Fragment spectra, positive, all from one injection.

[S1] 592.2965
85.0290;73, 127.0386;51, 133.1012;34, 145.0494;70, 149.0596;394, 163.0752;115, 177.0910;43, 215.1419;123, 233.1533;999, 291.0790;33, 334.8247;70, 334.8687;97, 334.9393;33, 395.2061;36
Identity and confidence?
Ion C27H46NO13+, likely [M+NH4]+ of C27H42O13; structure open. Confidence 0.97. Eluted at 5.1 min.
Possible structures for C27H42O13 [M+NH4]+ (probability): Cc1cc2c(c(O)c1OC1OC(CO)C(O)C(O)C1O)C(C)C(OC1OC(CO)C(O)C(O)C1O)CC2C(C)C, p=0.18; none of these, p=0.82
Peak assignments: m/z 85.0290 C4H5O2+; m/z 127.0386 C6H7O3+; m/z 145.0494 C6H9O4+; m/z 149.0596 C9H9O2+; m/z 163.0752 C10H11O2+; m/z 177.0910 C11H13O2+; m/z 233.1533 C15H21O2+

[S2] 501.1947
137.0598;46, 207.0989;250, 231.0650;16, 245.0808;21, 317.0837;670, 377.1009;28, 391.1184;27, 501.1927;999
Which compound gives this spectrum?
Ion C21H34NaO12+, likely [M+Na]+ of C21H34O12; structure open. Confidence 0.99. Eluted at 4.6 min.
Peak assignments: m/z 137.0598 C8H9O2+; m/z 207.0989 C10H16NaO3+; m/z 317.0837 C11H18NaO9+; m/z 501.1927 C21H34NaO12+ precursor

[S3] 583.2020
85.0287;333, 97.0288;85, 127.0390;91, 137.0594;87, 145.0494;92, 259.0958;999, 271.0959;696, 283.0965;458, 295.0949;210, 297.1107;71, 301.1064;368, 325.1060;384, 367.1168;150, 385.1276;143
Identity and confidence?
Ion C27H35O14+, likely [M+H]+ of C27H34O14; structure open. Likely class: Stilbenes. Confidence 0.99. Eluted at 4.5 min.
Peak assignments: m/z 85.0287 C4H5O2+; m/z 97.0288 C5H5O2+; m/z 127.0390 C6H7O3+; m/z 137.0594 C8H9O2+; m/z 145.0494 C6H9O4+; m/z 259.0958 C15H15O4+; m/z 271.0959 C16H15O4+; m/z 283.0965 C17H15O4+; m/z 301.1064 C17H17O5+; m/z 325.1060 C19H17O5+; m/z 385.1276 C21H21O7+

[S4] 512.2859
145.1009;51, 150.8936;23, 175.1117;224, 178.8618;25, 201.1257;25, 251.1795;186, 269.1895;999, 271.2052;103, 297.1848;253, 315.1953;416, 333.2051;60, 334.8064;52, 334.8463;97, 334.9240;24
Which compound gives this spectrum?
Ion C26H42NO9+, likely [M+NH4]+ of C26H38O9; structure open. Confidence 0.95. Eluted at 5.1 min.
Peak assignments: m/z 145.1009 C11H13+; m/z 175.1117 C12H15O+; m/z 251.1795 C19H23+; m/z 269.1895 C19H25O+; m/z 271.2052 C19H27O+; m/z 315.1953 C20H27O3+; m/z 333.2051 C20H29O4+

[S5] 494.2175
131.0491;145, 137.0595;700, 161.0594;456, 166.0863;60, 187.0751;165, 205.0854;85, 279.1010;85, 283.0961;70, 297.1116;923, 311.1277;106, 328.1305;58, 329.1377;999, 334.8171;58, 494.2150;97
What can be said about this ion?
The ion is C28H32NO7+. Confidence 0.94. Eluted at 4.8 min.
Peak assignments: m/z 131.0491 C9H7O+; m/z 137.0595 C8H9O2+; m/z 161.0594 C10H9O2+; m/z 166.0863 C9H12NO2+; m/z 187.0751 C12H11O2+; m/z 205.0854 C12H13O3+; m/z 279.1010 C18H15O3+; m/z 283.0961 C17H15O4+; m/z 297.1116 C18H17O4+; m/z 311.1277 C19H19O4+; m/z 329.1377 C19H21O5+; m/z 494.2150 C28H32NO7+ precursor

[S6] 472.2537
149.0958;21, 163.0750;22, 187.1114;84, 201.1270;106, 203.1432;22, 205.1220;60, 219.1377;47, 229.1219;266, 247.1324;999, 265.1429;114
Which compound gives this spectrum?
Ion C23H38NO9+, likely [M+NH4]+ of C23H34O9; structure open. Confidence 0.97. Eluted at 4.7 min.
Peak assignments: m/z 187.1114 C13H15O+; m/z 201.1270 C14H17O+; m/z 205.1220 C13H17O2+; m/z 219.1377 C14H19O2+; m/z 229.1219 C15H17O2+; m/z 247.1324 C15H19O3+; m/z 265.1429 C15H21O4+

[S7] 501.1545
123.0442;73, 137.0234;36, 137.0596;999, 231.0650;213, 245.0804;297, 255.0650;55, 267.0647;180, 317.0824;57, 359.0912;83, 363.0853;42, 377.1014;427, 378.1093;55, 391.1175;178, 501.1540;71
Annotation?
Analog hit: a known compound | Oc1ccc(C2Oc3cc(O)ccc3C3C(c4cc(O)cc(O)c4)c4c(O)cc(O)cc4C23)cc1 | [M+H]+ | delta +30.0106 | +CH2O. So [M+H]+ of C29H24O8. The link is tentative. Eluted at 4.6 min.
Peak assignments: m/z 123.0442 C7H7O2+; m/z 137.0234 C7H5O3+; m/z 137.0596 C8H9O2+; m/z 231.0650 C13H11O4+; m/z 245.0804 C14H13O4+; m/z 255.0650 C15H11O4+; m/z 267.0647 C16H11O4+; m/z 359.0912 C22H15O5+; m/z 377.1014 C22H17O6+; m/z 391.1175 C23H19O6+; m/z 501.1540 C29H25O8+ precursor

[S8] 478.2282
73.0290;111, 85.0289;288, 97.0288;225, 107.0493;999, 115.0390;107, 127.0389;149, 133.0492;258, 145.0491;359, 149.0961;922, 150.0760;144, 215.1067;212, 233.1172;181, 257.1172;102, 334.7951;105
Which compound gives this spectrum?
[M+NH4]+ of C21H32O11: CC(CCc1ccc(O)cc1)OC1OC(COC2OCC(O)(CO)C2O)C(O)C(O)C1O, or an isomer much like it. Confidence 0.93. Eluted at 4.0 min.
Possible structures for C21H32O11 [M+NH4]+ (probability): CC(CCc1ccc(O)cc1)OC1OC(COC2OC(CO)C(O)C2O)C(O)C(O)C1O, p=0.20; CC(CCc1ccc(O)cc1)OC1OC(COC2OCC(O)(CO)C2O)C(O)C(O)C1O, p=0.08; CC(CCc1ccc(O)cc1)OC1OC(COC2OCC(O)C(O)C2O)C(O)C(O)C1O, p=0.07; none of these, p=0.65
Peak assignments: m/z 73.0290 C3H5O2+; m/z 85.0289 C4H5O2+; m/z 97.0288 C5H5O2+; m/z 107.0493 C7H7O+; m/z 115.0390 C5H7O3+; m/z 127.0389 C6H7O3+; m/z 133.0492 C5H9O4+; m/z 145.0491 C6H9O4+; m/z 149.0961 C10H13O+; m/z 150.0760 C5H12NO4+; m/z 215.1067 C14H15O2+; m/z 233.1172 C14H17O3+; m/z 257.1172 C16H17O3+

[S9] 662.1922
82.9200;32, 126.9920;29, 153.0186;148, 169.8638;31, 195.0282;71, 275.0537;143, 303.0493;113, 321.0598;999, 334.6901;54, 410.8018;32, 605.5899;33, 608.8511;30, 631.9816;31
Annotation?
Ion C27H36NO18+, likely [M+NH4]+ of C27H32O18; structure open. Confidence 0.97. Eluted at 3.3 min.
Peak assignments: m/z 153.0186 C7H5O4+; m/z 195.0282 C9H7O5+; m/z 303.0493 C15H11O7+; m/z 321.0598 C15H13O8+

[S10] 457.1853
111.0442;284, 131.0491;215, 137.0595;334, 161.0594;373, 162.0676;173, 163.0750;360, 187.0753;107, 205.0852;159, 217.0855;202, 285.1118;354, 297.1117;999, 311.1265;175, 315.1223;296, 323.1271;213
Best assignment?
The ion is C25H29O8+. Confidence 0.93. Eluted at 4.4 min.
Peak assignments: m/z 111.0442 C6H7O2+; m/z 131.0491 C9H7O+; m/z 137.0595 C8H9O2+; m/z 161.0594 C10H9O2+; m/z 162.0676 C10H10O2+•; m/z 163.0750 C10H11O2+; m/z 187.0753 C12H11O2+; m/z 205.0852 C12H13O3+; m/z 217.0855 C13H13O3+; m/z 285.1118 C17H17O4+; m/z 297.1117 C18H17O4+; m/z 311.1265 C19H19O4+; m/z 315.1223 C18H19O5+; m/z 323.1271 C20H19O4+

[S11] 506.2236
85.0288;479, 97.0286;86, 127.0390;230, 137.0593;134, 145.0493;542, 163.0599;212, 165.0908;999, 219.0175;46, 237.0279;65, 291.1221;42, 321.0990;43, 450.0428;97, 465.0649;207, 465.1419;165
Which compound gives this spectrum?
Ion C22H36NO12+, likely [M+NH4]+ of C22H32O12; structure open. Confidence 0.96. Eluted at 4.7 min.
Possible structures for C22H32O12 [M+NH4]+ (probability): Eugenol gentiobioside, C=CCc1ccc(OC2OC(COC3OC(CO)C(O)C(O)C3O)C(O)C(O)C2O)c(OC)c1, p=0.48; none of these, p=0.52
Peak assignments: m/z 85.0288 C4H5O2+; m/z 97.0286 C5H5O2+; m/z 127.0390 C6H7O3+; m/z 137.0593 C8H9O2+; m/z 145.0493 C6H9O4+; m/z 163.0599 C6H11O5+; m/z 165.0908 C10H13O2+

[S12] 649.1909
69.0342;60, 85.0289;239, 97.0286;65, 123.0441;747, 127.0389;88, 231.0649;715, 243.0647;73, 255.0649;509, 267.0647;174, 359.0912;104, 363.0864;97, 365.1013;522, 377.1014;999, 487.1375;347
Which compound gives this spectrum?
Ion C34H33O13+, likely [M+H]+ of C34H32O13; structure open. Confidence 0.97. Eluted at 4.5 min.
Peak assignments: m/z 69.0342 C4H5O+; m/z 85.0289 C4H5O2+; m/z 97.0286 C5H5O2+; m/z 123.0441 C7H7O2+; m/z 127.0389 C6H7O3+; m/z 231.0649 C13H11O4+; m/z 243.0647 C14H11O4+; m/z 255.0649 C15H11O4+; m/z 267.0647 C16H11O4+; m/z 359.0912 C22H15O5+; m/z 363.0864 C21H15O6+; m/z 365.1013 C21H17O6+; m/z 377.1014 C22H17O6+; m/z 487.1375 C28H23O8+

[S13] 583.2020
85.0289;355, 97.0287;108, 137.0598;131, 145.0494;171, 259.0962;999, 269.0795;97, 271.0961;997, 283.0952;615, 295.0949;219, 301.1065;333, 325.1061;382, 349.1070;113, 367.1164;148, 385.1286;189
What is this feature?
Ion C27H35O14+, likely [M+H]+ of C27H34O14; structure open. Confidence 0.99. Eluted at 4.1 min.
Peak assignments: m/z 85.0289 C4H5O2+; m/z 97.0287 C5H5O2+; m/z 137.0598 C8H9O2+; m/z 145.0494 C6H9O4+; m/z 259.0962 C15H15O4+; m/z 271.0961 C16H15O4+; m/z 301.1065 C17H17O5+; m/z 325.1061 C19H17O5+; m/z 385.1286 C21H21O7+

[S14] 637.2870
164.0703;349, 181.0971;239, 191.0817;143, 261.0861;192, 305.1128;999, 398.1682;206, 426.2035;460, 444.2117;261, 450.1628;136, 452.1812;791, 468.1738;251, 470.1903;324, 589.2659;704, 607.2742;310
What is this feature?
Unassigned. Eluted at 5.0 min.

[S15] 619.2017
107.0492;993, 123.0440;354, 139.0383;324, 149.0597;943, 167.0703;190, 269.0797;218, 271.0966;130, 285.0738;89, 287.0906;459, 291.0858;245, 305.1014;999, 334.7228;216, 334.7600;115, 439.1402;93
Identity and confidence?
The ion is C30H35O14+. Confidence 0.93. Eluted at 3.6 min.
Peak assignments: m/z 107.0492 C7H7O+; m/z 123.0440 C7H7O2+; m/z 139.0383 C7H7O3+; m/z 149.0597 C9H9O2+; m/z 167.0703 C9H11O3+; m/z 269.0797 C16H13O4+; m/z 271.0966 C16H15O4+; m/z 287.0906 C16H15O5+; m/z 291.0858 C15H15O6+; m/z 305.1014 C16H17O6+; m/z 439.1402 C24H23O8+

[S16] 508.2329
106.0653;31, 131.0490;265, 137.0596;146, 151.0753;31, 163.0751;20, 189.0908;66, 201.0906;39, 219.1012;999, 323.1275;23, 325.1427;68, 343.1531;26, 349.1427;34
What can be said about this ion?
The ion is C29H34NO7+. Confidence 0.95. Eluted at 4.5 min.
Peak assignments: m/z 131.0490 C9H7O+; m/z 137.0596 C8H9O2+; m/z 189.0908 C12H13O2+; m/z 219.1012 C13H15O3+; m/z 325.1427 C20H21O4+

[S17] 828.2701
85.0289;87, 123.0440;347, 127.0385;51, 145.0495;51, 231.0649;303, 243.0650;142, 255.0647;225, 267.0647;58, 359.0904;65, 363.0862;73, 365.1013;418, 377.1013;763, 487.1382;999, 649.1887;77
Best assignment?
Ion C40H46NO18+, likely [M+NH4]+ of C40H42O18; structure open. Confidence 0.97. Eluted at 4.5 min.
Peak assignments: m/z 85.0289 C4H5O2+; m/z 123.0440 C7H7O2+; m/z 127.0385 C6H7O3+; m/z 145.0495 C6H9O4+; m/z 231.0649 C13H11O4+; m/z 243.0650 C14H11O4+; m/z 255.0647 C15H11O4+; m/z 267.0647 C16H11O4+; m/z 359.0904 C22H15O5+; m/z 363.0862 C21H15O6+; m/z 365.1013 C21H17O6+; m/z 377.1013 C22H17O6+; m/z 487.1382 C28H23O8+

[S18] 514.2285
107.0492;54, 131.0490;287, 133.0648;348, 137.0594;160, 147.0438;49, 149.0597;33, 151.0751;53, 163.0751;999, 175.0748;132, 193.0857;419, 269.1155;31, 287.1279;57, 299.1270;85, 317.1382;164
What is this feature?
Ion C24H36NO11+, likely [M+NH4]+ of C24H32O11; structure open. Confidence 0.97. Eluted at 4.0 min.
Peak assignments: m/z 107.0492 C7H7O+; m/z 131.0490 C9H7O+; m/z 133.0648 C9H9O+; m/z 137.0594 C8H9O2+; m/z 147.0438 C9H7O2+; m/z 151.0751 C9H11O2+; m/z 163.0751 C10H11O2+; m/z 175.0748 C11H11O2+; m/z 193.0857 C11H13O3+; m/z 287.1279 C17H19O4+; m/z 317.1382 C18H21O5+

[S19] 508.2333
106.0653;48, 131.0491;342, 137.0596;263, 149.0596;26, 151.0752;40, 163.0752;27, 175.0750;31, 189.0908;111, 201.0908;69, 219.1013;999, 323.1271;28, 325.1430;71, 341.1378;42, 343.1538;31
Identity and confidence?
The ion is C29H34NO7+. Confidence 0.95. Eluted at 5.1 min.
Peak assignments: m/z 106.0653 C7H8N+; m/z 131.0491 C9H7O+; m/z 137.0596 C8H9O2+; m/z 151.0752 C9H11O2+; m/z 189.0908 C12H13O2+; m/z 201.0908 C13H13O2+; m/z 219.1013 C13H15O3+; m/z 325.1430 C20H21O4+; m/z 341.1378 C20H21O5+

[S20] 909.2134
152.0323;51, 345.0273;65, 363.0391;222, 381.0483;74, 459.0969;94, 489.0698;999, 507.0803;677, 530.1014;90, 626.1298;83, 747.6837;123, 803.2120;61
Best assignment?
Not annotated. Eluted at 5.0 min.

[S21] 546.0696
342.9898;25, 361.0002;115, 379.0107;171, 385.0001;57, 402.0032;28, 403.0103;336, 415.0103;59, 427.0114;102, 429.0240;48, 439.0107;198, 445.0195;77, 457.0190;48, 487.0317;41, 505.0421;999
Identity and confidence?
Not annotated. Eluted at 5.0 min.

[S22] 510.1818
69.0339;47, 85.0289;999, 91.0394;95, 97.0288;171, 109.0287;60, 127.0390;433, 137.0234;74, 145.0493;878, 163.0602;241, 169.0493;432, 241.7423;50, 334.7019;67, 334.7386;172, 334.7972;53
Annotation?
The ion is C20H32NO14+. Confidence 1.00. Eluted at 3.1 min.
Peak assignments: m/z 69.0339 C4H5O+; m/z 85.0289 C4H5O2+; m/z 91.0394 C3H7O3+; m/z 97.0288 C5H5O2+; m/z 109.0287 C6H5O2+; m/z 127.0390 C6H7O3+; m/z 137.0234 C7H5O3+; m/z 145.0493 C6H9O4+; m/z 163.0602 C6H11O5+; m/z 169.0493 C8H9O4+

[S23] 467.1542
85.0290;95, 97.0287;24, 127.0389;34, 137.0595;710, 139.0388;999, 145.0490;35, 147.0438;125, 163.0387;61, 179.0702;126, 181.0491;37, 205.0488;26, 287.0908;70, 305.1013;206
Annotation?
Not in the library, but it fragments like Catechin 3-O-glucose (OCC1OC(OC2Cc3c(O)cc(O)cc3OC2c2ccc(O)c(O)c2)C(O)C(O)C1O) offset by +14.0157 = +CH2. Likely C22H26O11, observed as [M+H]+. Reads as one more CH2 (methylated form or homolog). The scaffold is a hypothesis. Eluted at 3.9 min.
Peak assignments: m/z 85.0290 C4H5O2+; m/z 97.0287 C5H5O2+; m/z 127.0389 C6H7O3+; m/z 137.0595 C8H9O2+; m/z 139.0388 C7H7O3+; m/z 145.0490 C6H9O4+; m/z 147.0438 C9H7O2+; m/z 163.0387 C9H7O3+; m/z 179.0702 C10H11O3+; m/z 181.0491 C9H9O4+; m/z 205.0488 C11H9O4+; m/z 287.0908 C16H15O5+; m/z 305.1013 C16H17O6+

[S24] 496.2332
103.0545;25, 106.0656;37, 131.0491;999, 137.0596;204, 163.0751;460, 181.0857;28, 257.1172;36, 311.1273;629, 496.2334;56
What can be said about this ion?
Ion formula probably C28H34NO7+. Confidence 0.54. Eluted at 5.0 min.
Peak assignments: m/z 131.0491 C9H7O+; m/z 137.0596 C8H9O2+; m/z 163.0751 C10H11O2+; m/z 311.1273 C19H19O4+; m/z 496.2334 C28H34NO7+ precursor

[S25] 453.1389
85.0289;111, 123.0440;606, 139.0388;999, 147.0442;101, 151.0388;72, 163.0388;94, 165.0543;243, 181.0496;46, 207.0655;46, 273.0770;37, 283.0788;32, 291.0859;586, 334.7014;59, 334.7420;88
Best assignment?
Ion C21H25O11+, likely [M+H]+ of C21H24O11; structure open. Likely class: Flavonoids. Confidence 0.98. Eluted at 3.4 min.
Possible structures for C21H24O11 [M+H]+ (probability): Catechin 7-O-glucopyranoside, OCC1OC(Oc2cc(O)c3c(c2)OC(c2ccc(O)c(O)c2)C(O)C3)C(O)C(O)C1O, p=0.50; Catechin-5-O-glucoside, OCC1OC(Oc2cc(O)cc3c2CC(O)C(c2ccc(O)c(O)c2)O3)C(O)C(O)C1O, p=0.17; Catechin 4'-O-glucopyranoside, OCC1OC(Oc2ccc(C3Oc4cc(O)cc(O)c4CC3O)cc2O)C(O)C(O)C1O, p=0.07; Catechin 3'-glucoside, OCC1OC(Oc2cc(C3Oc4cc(O)cc(O)c4CC3O)ccc2O)C(O)C(O)C1O, p=0.05; none of these, p=0.21
Peak assignments: m/z 85.0289 C4H5O2+; m/z 123.0440 C7H7O2+; m/z 139.0388 C7H7O3+; m/z 147.0442 C9H7O2+; m/z 151.0388 C8H7O3+; m/z 163.0388 C9H7O3+; m/z 165.0543 C9H9O3+; m/z 181.0496 C9H9O4+; m/z 207.0655 C11H11O4+; m/z 291.0859 C15H15O6+

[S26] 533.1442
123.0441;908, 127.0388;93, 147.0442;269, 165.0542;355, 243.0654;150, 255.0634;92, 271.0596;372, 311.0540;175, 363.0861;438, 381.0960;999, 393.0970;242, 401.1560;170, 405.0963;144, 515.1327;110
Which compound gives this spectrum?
Ion C29H25O10+, likely [M+H]+ of C29H24O10; structure open. Confidence 0.98. Eluted at 4.2 min.
Peak assignments: m/z 123.0441 C7H7O2+; m/z 127.0388 C6H7O3+; m/z 147.0442 C9H7O2+; m/z 165.0542 C9H9O3+; m/z 243.0654 C14H11O4+; m/z 271.0596 C15H11O5+; m/z 311.0540 C17H11O6+; m/z 363.0861 C21H15O6+; m/z 381.0960 C21H17O7+; m/z 393.0970 C22H17O7+; m/z 405.0963 C23H17O7+; m/z 515.1327 C29H23O9+ (H2O lost)

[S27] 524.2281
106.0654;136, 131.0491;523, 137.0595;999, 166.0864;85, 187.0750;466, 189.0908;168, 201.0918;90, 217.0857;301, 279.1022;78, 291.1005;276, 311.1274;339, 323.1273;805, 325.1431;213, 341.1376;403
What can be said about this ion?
Ion C29H34NO8+, likely [M+H]+ of C29H33NO8; structure open. Confidence 0.93. Eluted at 4.4 min.
Peak assignments: m/z 106.0654 C7H8N+; m/z 131.0491 C9H7O+; m/z 137.0595 C8H9O2+; m/z 166.0864 C9H12NO2+; m/z 187.0750 C12H11O2+; m/z 189.0908 C12H13O2+; m/z 201.0918 C13H13O2+; m/z 217.0857 C13H13O3+; m/z 279.1022 C18H15O3+; m/z 291.1005 C19H15O3+; m/z 311.1274 C19H19O4+; m/z 323.1273 C20H19O4+; m/z 325.1431 C20H21O4+; m/z 341.1376 C20H21O5+

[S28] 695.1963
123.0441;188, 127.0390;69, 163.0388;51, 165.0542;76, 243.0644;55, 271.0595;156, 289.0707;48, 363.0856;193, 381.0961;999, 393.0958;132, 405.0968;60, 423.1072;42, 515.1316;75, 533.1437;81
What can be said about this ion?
Ion C35H35O15+, likely [M+H]+ of C35H34O15; structure open. Confidence 0.97. Eluted at 4.1 min.
Peak assignments: m/z 123.0441 C7H7O2+; m/z 127.0390 C6H7O3+; m/z 163.0388 C9H7O3+; m/z 165.0542 C9H9O3+; m/z 243.0644 C14H11O4+; m/z 271.0595 C15H11O5+; m/z 289.0707 C15H13O6+; m/z 363.0856 C21H15O6+; m/z 381.0961 C21H17O7+; m/z 393.0958 C22H17O7+; m/z 405.0968 C23H17O7+; m/z 423.1072 C23H19O8+; m/z 515.1316 C29H23O9+; m/z 533.1437 C29H25O10+

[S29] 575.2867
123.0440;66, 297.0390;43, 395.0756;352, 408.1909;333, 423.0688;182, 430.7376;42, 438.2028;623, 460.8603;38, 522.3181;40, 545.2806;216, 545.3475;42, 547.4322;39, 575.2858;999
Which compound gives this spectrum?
Unknown. Eluted at 5.1 min.

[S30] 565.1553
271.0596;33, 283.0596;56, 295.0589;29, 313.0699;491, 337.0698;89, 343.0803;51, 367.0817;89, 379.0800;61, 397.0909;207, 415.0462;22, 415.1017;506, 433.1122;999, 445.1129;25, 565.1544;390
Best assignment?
Ion C26H29O14+, likely [M+H]+ of C26H28O14; structure open. Confidence 1.00. Eluted at 4.3 min.
Possible structures for C26H28O14 [M+H]+ (probability): O=c1cc(-c2ccc(O)cc2)oc2c(C3OC(CO)C(O)C(O)C3OC3OCC(O)C(O)C3O)c(O)cc(O)c12, p=0.34; Isovitexin 2''-O-arabinoside, O=c1cc(-c2ccc(O)cc2)oc2cc(O)c(C3OC(CO)C(O)C(O)C3OC3OCC(O)C(O)C3O)c(O)c12, p=0.13; none of these, p=0.53
Peak assignments: m/z 283.0596 C16H11O5+; m/z 313.0699 C17H13O6+; m/z 337.0698 C19H13O6+; m/z 343.0803 C18H15O7+; m/z 367.0817 C20H15O7+; m/z 397.0909 C21H17O8+; m/z 415.1017 C21H19O9+; m/z 433.1122 C21H21O10+; m/z 565.1544 C26H29O14+ precursor

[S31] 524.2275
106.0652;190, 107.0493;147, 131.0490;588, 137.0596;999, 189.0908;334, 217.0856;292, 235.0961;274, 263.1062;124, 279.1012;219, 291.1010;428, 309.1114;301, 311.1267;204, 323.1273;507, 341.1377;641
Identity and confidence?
Ion C29H34NO8+, likely [M+H]+ of C29H33NO8; structure open. Confidence 0.95. Eluted at 4.8 min.
Peak assignments: m/z 106.0652 C7H8N+; m/z 107.0493 C7H7O+; m/z 131.0490 C9H7O+; m/z 137.0596 C8H9O2+; m/z 189.0908 C12H13O2+; m/z 217.0856 C13H13O3+; m/z 235.0961 C13H15O4+; m/z 263.1062 C18H15O2+; m/z 279.1012 C18H15O3+; m/z 291.1010 C19H15O3+; m/z 309.1114 C19H17O4+; m/z 311.1267 C19H19O4+; m/z 323.1273 C20H19O4+; m/z 341.1377 C20H21O5+

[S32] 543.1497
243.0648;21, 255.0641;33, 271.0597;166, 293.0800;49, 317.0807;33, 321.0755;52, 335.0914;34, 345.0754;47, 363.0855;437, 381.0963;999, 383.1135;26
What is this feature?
The ion is C27H27O12+. Confidence 0.96. Eluted at 4.1 min.
Peak assignments: m/z 271.0597 C15H11O5+; m/z 293.0800 C18H13O4+; m/z 321.0755 C19H13O5+; m/z 345.0754 C21H13O5+; m/z 363.0855 C21H15O6+; m/z 381.0963 C21H17O7+

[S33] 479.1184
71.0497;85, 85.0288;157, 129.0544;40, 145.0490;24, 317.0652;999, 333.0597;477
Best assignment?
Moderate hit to Isorhamnetin-3-O-glucoside, OC1C(Oc2c(-c3ccc(O)c(OC)c3)oc3cc(O)cc(O)c3c2=O)OC(CO)C(O)C1O; C22H22O12 as [M+H]+. The formula is firmer than the structure. The spectrum does not separate it from Rhamnetin 3-galactoside (COc1cc(O)c2c(=O)c(OC3OC(CO)C(O)C(O)C3O)c(-c3ccc(O)c(O)c3)oc2c1). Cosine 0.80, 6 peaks. Eluted at 4.9 min.
Peak assignments: m/z 85.0288 C4H5O2+; m/z 145.0490 C6H9O4+; m/z 317.0652 C16H13O7+

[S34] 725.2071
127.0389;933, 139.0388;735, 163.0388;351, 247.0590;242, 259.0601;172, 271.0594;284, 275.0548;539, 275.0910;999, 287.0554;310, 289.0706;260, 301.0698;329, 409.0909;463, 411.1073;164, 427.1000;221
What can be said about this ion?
Ion C36H37O16+, likely [M+H]+ of C36H36O16; structure open. Confidence 0.98. Eluted at 3.8 min.
Peak assignments: m/z 127.0389 C6H7O3+; m/z 139.0388 C7H7O3+; m/z 163.0388 C9H7O3+; m/z 259.0601 C14H11O5+; m/z 271.0594 C15H11O5+; m/z 275.0548 C14H11O6+; m/z 275.0910 C15H15O5+; m/z 287.0554 C15H11O6+; m/z 289.0706 C15H13O6+; m/z 301.0698 C16H13O6+; m/z 409.0909 C22H17O8+; m/z 411.1073 C22H19O8+

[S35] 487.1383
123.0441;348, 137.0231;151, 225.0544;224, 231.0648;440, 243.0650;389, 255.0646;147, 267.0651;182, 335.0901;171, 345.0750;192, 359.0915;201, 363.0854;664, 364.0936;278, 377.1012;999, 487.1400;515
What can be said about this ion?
Ion C28H23O8+, likely [M+H]+ of C28H22O8; structure open. Confidence 0.99. Eluted at 4.3 min.
Possible structures for C28H22O8 [M+H]+ (probability): scirpusin B, Oc1cc(O)cc(C2c3c(C=Cc4ccc(O)c(O)c4)cc(O)cc3OC2c2ccc(O)c(O)c2)c1, p=0.11; none of these, p=0.89
Peak assignments: m/z 123.0441 C7H7O2+; m/z 137.0231 C7H5O3+; m/z 225.0544 C14H9O3+; m/z 231.0648 C13H11O4+; m/z 243.0650 C14H11O4+; m/z 255.0646 C15H11O4+; m/z 267.0651 C16H11O4+; m/z 335.0901 C20H15O5+; m/z 345.0750 C21H13O5+; m/z 359.0915 C22H15O5+; m/z 363.0854 C21H15O6+; m/z 364.0936 C21H16O6+•; m/z 377.1012 C22H17O6+; m/z 487.1400 C28H23O8+ precursor

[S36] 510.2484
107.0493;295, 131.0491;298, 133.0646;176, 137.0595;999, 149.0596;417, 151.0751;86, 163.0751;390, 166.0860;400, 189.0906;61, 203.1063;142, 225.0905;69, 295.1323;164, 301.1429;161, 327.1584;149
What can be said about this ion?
Ion C29H36NO7+, likely [M+H]+ of C29H35NO7; structure open. Confidence 0.90. Eluted at 4.8 min.
Possible structures for C29H35NO7 [M+H]+ (probability): COc1cc(CC(CO)C(COC(=O)CC(N)c2ccccc2)Cc2ccc(O)c(OC)c2)ccc1O (in silico), p=0.22; none of these, p=0.78
Peak assignments: m/z 107.0493 C7H7O+; m/z 131.0491 C9H7O+; m/z 133.0646 C9H9O+; m/z 137.0595 C8H9O2+; m/z 149.0596 C9H9O2+; m/z 151.0751 C9H11O2+; m/z 163.0751 C10H11O2+; m/z 166.0860 C9H12NO2+; m/z 189.0906 C12H13O2+; m/z 203.1063 C13H15O2+; m/z 225.0905 C15H13O2+; m/z 295.1323 C19H19O3+; m/z 301.1429 C18H21O4+; m/z 327.1584 C20H23O4+

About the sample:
Source: Larix laricina
Mass spectrometer: Orbitrap Fusion
Study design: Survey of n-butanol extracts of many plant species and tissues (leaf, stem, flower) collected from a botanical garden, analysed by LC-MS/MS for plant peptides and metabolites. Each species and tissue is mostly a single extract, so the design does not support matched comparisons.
Run details: material: stem; setting: botanical garden, adult live plants
Dataset: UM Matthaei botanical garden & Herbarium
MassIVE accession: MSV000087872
